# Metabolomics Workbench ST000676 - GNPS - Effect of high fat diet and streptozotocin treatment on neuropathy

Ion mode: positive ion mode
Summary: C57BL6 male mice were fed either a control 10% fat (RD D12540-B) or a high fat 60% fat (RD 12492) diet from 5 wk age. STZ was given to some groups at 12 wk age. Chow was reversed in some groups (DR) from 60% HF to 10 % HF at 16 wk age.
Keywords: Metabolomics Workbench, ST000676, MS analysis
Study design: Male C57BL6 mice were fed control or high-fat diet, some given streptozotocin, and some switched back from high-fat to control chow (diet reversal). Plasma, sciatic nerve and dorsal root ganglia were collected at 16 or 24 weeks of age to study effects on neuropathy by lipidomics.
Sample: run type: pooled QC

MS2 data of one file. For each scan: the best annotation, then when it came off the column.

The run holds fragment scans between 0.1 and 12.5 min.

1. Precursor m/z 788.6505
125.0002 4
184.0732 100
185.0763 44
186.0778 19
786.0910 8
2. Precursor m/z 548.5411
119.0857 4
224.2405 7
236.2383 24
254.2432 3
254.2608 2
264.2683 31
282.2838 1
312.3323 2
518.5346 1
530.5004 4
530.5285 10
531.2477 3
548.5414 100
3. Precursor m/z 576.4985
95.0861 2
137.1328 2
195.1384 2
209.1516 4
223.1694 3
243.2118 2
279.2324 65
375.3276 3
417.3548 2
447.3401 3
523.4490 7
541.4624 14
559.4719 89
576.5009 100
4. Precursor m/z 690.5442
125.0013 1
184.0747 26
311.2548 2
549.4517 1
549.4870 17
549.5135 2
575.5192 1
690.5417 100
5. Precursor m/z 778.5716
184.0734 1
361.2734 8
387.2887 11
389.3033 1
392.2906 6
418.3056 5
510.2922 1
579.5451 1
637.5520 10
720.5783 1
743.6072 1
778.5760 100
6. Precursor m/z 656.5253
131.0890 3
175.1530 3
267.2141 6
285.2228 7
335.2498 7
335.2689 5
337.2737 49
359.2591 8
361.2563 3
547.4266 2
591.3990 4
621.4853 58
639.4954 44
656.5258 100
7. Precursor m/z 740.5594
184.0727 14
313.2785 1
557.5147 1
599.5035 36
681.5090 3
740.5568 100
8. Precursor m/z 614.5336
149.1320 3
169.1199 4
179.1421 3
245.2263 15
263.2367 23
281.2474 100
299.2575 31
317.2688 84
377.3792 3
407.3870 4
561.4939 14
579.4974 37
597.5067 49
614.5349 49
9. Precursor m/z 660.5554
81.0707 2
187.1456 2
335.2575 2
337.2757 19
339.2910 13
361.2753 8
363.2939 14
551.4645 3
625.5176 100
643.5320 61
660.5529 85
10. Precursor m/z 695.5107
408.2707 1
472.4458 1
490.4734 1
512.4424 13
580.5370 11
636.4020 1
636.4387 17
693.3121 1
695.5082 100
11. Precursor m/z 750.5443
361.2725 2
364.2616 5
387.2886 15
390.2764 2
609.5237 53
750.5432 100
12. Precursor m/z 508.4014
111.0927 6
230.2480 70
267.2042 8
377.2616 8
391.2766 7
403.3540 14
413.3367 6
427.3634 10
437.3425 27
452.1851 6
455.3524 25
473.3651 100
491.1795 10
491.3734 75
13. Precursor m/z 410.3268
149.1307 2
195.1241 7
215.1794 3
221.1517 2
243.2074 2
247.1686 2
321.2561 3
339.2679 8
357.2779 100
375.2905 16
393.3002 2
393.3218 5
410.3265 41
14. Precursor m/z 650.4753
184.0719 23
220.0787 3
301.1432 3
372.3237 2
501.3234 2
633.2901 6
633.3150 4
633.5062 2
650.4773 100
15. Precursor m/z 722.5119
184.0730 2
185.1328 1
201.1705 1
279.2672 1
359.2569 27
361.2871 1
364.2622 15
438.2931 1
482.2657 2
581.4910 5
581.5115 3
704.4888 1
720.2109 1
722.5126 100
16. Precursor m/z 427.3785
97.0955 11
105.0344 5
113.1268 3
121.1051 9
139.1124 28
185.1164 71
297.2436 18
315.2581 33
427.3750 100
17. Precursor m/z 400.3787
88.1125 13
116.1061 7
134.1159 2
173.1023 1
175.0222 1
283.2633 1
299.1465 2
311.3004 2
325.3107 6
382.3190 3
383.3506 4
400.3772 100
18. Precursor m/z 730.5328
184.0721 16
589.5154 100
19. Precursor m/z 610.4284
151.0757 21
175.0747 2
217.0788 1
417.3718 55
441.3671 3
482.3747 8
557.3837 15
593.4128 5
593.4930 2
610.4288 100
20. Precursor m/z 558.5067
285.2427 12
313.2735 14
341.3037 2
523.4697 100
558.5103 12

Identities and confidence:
1 (788.6505): Lipid: PC O-37:1 (C45H90NO7P, [M+H]+). tR 6.8 min.
Annotated peaks: 184.0732 = C5H15NO4P+; 125.0002 = C2H6O4P+
2 (548.5411): The ion is C36H70NO2+. This ion alone may not settle the call. tR 7.5 min.
Annotated peaks: 548.5414 = precursor; 530.5285 = C36H68NO+ loss of H2O; 264.2683 = C18H34N+; 236.2383 = C16H30N+; 119.0857 = C9H11+
3 (576.4985): Ion C36H66NO4+, likely [M+NH4]+ of C36H62O4; structure open. Class: Fatty Acyls. tR 4.0 min.
Annotated peaks: 576.5009 = precursor; 559.4719 = C36H63O4+ loss of NH3; 541.4624 = C36H61O3+ loss of H2O + NH3; 523.4490 = C36H59O2+ loss of 2 H2O + NH3; 279.2324 = C18H31O2+
4 (690.5442): ether phosphatidylcholine; PC O-30:1; C38H76NO7P; [M+H]+. Sum composition; the individual chains are not resolved. tR 6.3 min.
Annotated peaks: 690.5417 = precursor; 549.4870 = C35H65O4+ loss of C3H12NO3P; 184.0747 = C12H10NO+
5 (778.5716): The ion is C45H81NO7P+. Class: Glycerophospholipids. (p = 1.00). tR 7.4 min.
Annotated peaks: 778.5760 = precursor; 418.3056 = C22H45NO4P+; 392.2906 = C20H43NO4P+; 389.3033 = C25H41O3+; 387.2887 = C25H39O3+; 361.2734 = C23H37O3+; 184.0734 = C5H15NO4P+
6 (656.5253): Level 3: DG 18:2_20:5 | C41H66O5 | [M+NH4]+. tR 6.9 min.
Annotated peaks: 656.5258 = precursor; 639.4954 = C41H67O5+ loss of NH3; 621.4853 = C41H65O4+ loss of H2O + NH3; 359.2591 = C23H35O3+; 337.2737 = C21H37O3+; 285.2228 = C20H29O+
7 (740.5594): The ion is C42H79NO7P+. (p = 0.91). tR 6.2 min.
Annotated peaks: 740.5568 = precursor; 599.5035 = C39H67O4+ loss of C3H12NO3P; 184.0727 = C5H15NO4P+
8 (614.5336): Ion C36H72NO6+, likely [M+NH4]+ of C36H68O6; structure open. tR 2.9 min.
Annotated peaks: 614.5349 = precursor; 597.5067 = C36H69O6+ loss of NH3; 579.4974 = C36H67O5+ loss of H2O + NH3; 317.2688 = C18H37O4+; 299.2575 = C18H35O3+; 281.2474 = C18H33O2+; 263.2367 = C18H31O+; 245.2263 = C18H29+
9 (660.5554): Ion C41H74NO5+, likely [M+NH4]+ of C41H70O5; structure open. (p = 0.99). tR 7.5 min.
Annotated peaks: 660.5529 = precursor; 643.5320 = C41H71O5+ loss of NH3; 625.5176 = C41H69O4+ loss of H2O + NH3; 363.2939 = C26H37N+•; 361.2753 = C23H37O3+; 339.2910 = C21H39O3+
10 (695.5107): [M+Na]+ of SM 32:2;O2, C37H73N2O6P. tR 4.5 min.
Annotated peaks: 695.5082 = precursor; 636.4387 = C34H64NNaO6P+ loss of C3H9N; 512.4424 = C32H59NNaO2+ loss of C5H14NO4P; 472.4458 = C30H59NNaO+
11 (750.5443): Ion C43H77NO7P+, likely [M+H]+ of C43H76NO7P; structure open. (p = 0.99). tR 6.7 min.
Annotated peaks: 750.5432 = precursor; 609.5237 = C41H69O3+ loss of C2H8NO4P; 387.2886 = C25H39O3+; 361.2725 = C23H37O3+
12 (508.4014): The ion is C30H54NO5+. (p = 0.98). tR 0.9 min.
Annotated peaks: 491.3734 = C30H51O5+ loss of NH3; 473.3651 = C30H49O4+ loss of H2O + NH3; 455.3524 = C30H47O3+ loss of 2 H2O + NH3; 437.3425 = C30H45O2+ loss of H9NO3; 230.2480 = C14H32NO+
13 (410.3268): ChenoDeoxyCholic acid, CC(CCC(=O)O)C1CCC2C3C(O)CC4CC(O)CCC4(C)C3CCC12C or a close isomer (C24H40O4, [M+NH4]+). Class: Steroids and steroid derivatives. tR 0.7 min.
Structure candidates for C24H40O4 [M+NH4]+, most likely first: Deoxycholic acid, CC(CCC(=O)O)C1CCC2C3CCC4CC(O)CCC4(C)C3CC(O)C12C, p=0.30; ChenoDeoxyCholic acid, CC(CCC(=O)O)C1CCC2C3C(O)CC4CC(O)CCC4(C)C3CCC12C, p=0.11; Hyodeoxycholic acid, CC(CCC(=O)O)C1CCC2C3CC(O)C4CC(O)CCC4(C)C3CCC12C, p=0.09; 11beta,12beta-Dihydroxy-5beta-cholan-24-oic Acid, CC(CCC(=O)O)C1CCC2C3CCC4CCCCC4(C)C3C(O)C(O)C12C, p=0.05; CC(CCC(=O)O)C1CCC2C3CCC4CC(O)CCC4(C)C3C(O)CC12C, p=0.05; not listed, p=0.40
Annotated peaks: 410.3265 = precursor; 375.2905 = C24H39O3+ loss of H2O + NH3; 357.2779 = C24H37O2+ loss of 2 H2O + NH3; 339.2679 = C24H35O+ loss of H9NO3
14 (650.4753): Lipid: PC 26:0 (C34H68NO8P, [M+H]+). tR 4.5 min.
Annotated peaks: 650.4773 = precursor; 301.1432 = C18H21O4+; 184.0719 = C9H12O4+•
15 (722.5119): The ion is C41H73NO7P+. (p = 1.00). tR 6.3 min.
Annotated peaks: 722.5126 = precursor; 482.2657 = C25H41NO6P+; 359.2569 = C23H35O3+; 279.2672 = C19H35O+; 184.0730 = C5H15NO4P+
16 (427.3785): Ion C26H51O4+, likely [M+H]+ of C26H50O4; structure open. Class: Fatty Acyls. (p = 0.98). tR 5.6 min.
Structure candidates for C26H50O4 [M+H]+, most likely first: Dioctyl sebacate, CCCCCCCCOC(=O)CCCCCCCCC(=O)OCCCCCCCC, p=0.30; bis (2ethylhexyl) sebacate, CCCCC(CC)COC(=O)CCCCCCCCC(=O)OCC(CC)CCCC, p=0.14; bis(6-methylheptyl) decanedioate, CC(C)CCCCCOC(=O)CCCCCCCCC(=O)OCCCCCC(C)C, p=0.04; not listed, p=0.52
Annotated peaks: 427.3750 = precursor; 297.2436 = C18H33O3+ loss of C8H18O; 185.1164 = C10H17O3+; 139.1124 = C9H15O+; 105.0344 = C7H5O+
17 (400.3787): The ion is C24H50NO3+. Class: Fatty Acyls. (p = 0.99). tR 4.3 min.
Annotated peaks: 400.3772 = precursor; 383.3506 = C24H47O3+ loss of NH3; 325.3107 = C21H41O2+ loss of C3H9NO; 283.2633 = C18H35O2+ loss of C6H15NO; 116.1061 = C6H14NO+; 88.1125 = C5H14N+
18 (730.5328): The ion is C40H77NO8P+. Class: Glycerophospholipids. (p = 0.98). tR 6.7 min.
Annotated peaks: 589.5154 = C38H69O4+ loss of C2H8NO4P; 184.0721 = C5H15NO4P+
19 (610.4284): Ion C34H60NO8+, likely [M+NH4]+ of C34H56O8; structure open. (p = 0.99). tR 3.0 min.
Structure candidates for C34H56O8 [M+NH4]+, most likely first: Cc1c(OC2OC(C(=O)O)C(O)C(O)C2O)cc2c(c1C)OC(C)(CCCC(C)CCCC(C)CCCC(C)C)CC2 (in silico), p=0.19; not listed, p=0.81
Annotated peaks: 610.4288 = precursor; 557.3837 = C34H53O6+ loss of 2 H2O + NH3; 482.3747 = C32H50O3+•; 417.3718 = C28H49O2+ loss of C6H11NO6; 151.0757 = C9H11O2+
20 (558.5067): Tentative composition C33H68NO5+. tR 7.4 min.
Annotated peaks: 558.5103 = precursor; 523.4697 = C33H63O4+ loss of H2O + NH3; 313.2735 = C19H37O3+; 285.2427 = C17H33O3+
